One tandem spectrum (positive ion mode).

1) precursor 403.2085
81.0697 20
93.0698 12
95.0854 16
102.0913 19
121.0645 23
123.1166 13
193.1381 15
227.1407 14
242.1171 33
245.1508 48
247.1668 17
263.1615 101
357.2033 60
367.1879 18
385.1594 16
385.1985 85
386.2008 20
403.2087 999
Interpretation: Ion C21H32NaO6+, likely [M+Na]+ of C21H32O6; structure open. (p = 0.98). Eluted at 255 s.
Peaks:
81.0697 = C6H9+
93.0698 = C7H9+
95.0854 = C7H11+
121.0645 = C8H9O+
123.1166 = C9H15+
227.1407 = C14H20NaO+
245.1508 = C14H22NaO2+
247.1668 = C14H24NaO2+
263.1615 = C14H24NaO3+
357.2033 = C20H30NaO4+ (CH2O2 lost)
385.1985 = C21H30NaO5+ (H2O lost)
403.2087 = C21H32NaO6+ precursor

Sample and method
Source: Alternaria
MS platform: Q Exactive
Study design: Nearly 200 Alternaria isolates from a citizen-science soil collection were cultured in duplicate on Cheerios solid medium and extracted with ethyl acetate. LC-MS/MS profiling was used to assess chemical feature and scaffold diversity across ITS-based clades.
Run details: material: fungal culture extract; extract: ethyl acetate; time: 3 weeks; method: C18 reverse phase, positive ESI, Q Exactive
Data set: Chemical and Genetic Fungal Diversity
